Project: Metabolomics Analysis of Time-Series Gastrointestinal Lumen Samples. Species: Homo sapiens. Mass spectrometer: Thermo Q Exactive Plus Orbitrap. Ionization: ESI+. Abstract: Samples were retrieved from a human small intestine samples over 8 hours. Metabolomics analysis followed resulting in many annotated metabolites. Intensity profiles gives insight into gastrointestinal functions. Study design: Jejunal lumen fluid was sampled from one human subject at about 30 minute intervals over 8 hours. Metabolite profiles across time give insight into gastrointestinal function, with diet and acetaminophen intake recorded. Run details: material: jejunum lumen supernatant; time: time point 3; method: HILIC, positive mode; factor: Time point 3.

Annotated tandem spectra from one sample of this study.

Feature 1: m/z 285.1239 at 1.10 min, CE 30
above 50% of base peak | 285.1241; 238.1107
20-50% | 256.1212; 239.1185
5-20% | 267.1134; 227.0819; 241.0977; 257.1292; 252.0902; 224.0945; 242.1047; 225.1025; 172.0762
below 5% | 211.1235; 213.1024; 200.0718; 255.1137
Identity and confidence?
Likely formula C16H16N2O3 ([M+H]+, ion C16H17N2O3+).
Peak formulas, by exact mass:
- 285.1241 = precursor
- 267.1134 = C16H15N2O2+
- 257.1292 = C15H17N2O2+
- 256.1212 = C15H16N2O2+•
- 241.0977 = C14H13N2O2+
- 239.1185 = C15H15N2O+
- 238.1107 = C15H14N2O+•
- 227.0819 = C13H11N2O2+
- 225.1025 = C14H13N2O+
- 213.1024 = C13H13N2O+
- 211.1235 = C14H15N2+
- 172.0762 = C11H10NO+

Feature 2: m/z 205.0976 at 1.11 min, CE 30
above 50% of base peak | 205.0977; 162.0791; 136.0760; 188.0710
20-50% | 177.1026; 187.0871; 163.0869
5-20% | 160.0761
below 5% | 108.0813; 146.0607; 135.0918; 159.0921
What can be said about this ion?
The ion is C11H13N2O2+.
Peak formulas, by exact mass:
- 205.0977 = precursor
- 188.0710 = C11H10NO2+
- 187.0871 = C11H11N2O+
- 177.1026 = C10H13N2O+
- 163.0869 = C9H11N2O+
- 162.0791 = C9H10N2O+•
- 160.0761 = C10H10NO+
- 146.0607 = C9H8NO+
- 136.0760 = C8H10NO+
- 135.0918 = C8H11N2+
- 108.0813 = C7H10N+

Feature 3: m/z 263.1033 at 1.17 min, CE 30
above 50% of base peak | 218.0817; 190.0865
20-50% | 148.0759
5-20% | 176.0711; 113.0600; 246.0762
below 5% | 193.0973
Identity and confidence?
The ion is C13H15N2O4+.
Chance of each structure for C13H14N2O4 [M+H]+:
- 2-(6-acetyl-3-oxo-1,4-benzoxazin-4-yl)propanamide, CC(=O)c1ccc2c(c1)N(C(C)C(N)=O)C(=O)CO2 (0.11)
- something else (0.89)
Peak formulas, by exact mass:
- 246.0762 = C13H12NO4+
- 218.0817 = C12H12NO3+
- 190.0865 = C11H12NO2+
- 176.0711 = C10H10NO2+
- 148.0759 = C9H10NO+
- 113.0600 = C6H9O2+

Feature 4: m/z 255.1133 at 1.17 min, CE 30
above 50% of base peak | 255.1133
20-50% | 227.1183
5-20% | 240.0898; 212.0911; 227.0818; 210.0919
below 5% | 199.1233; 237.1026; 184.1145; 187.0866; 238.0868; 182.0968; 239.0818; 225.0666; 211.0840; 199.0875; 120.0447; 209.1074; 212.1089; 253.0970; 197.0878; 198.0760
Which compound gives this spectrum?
The ion is C15H15N2O2+.
Peak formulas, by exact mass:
- 255.1133 = precursor
- 240.0898 = C14H12N2O2+•
- 239.0818 = C14H11N2O2+
- 238.0868 = C15H12NO2+
- 237.1026 = C15H13N2O+
- 227.1183 = C14H15N2O+
- 227.0818 = C13H11N2O2+
- 225.0666 = C13H9N2O2+
- 210.0919 = C14H12NO+
- 199.1233 = C13H15N2+
- 199.0875 = C12H11N2O+
- 187.0866 = C11H11N2O+
- 182.0968 = C13H12N+
- 120.0447 = C7H6NO+

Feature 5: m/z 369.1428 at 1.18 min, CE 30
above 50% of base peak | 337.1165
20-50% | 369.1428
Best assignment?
The ion is C18H22N2NaO5+. Another ion of the same compound would help confirm this.
Peak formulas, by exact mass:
- 369.1428 = precursor
- 337.1165 = C17H18N2NaO4+
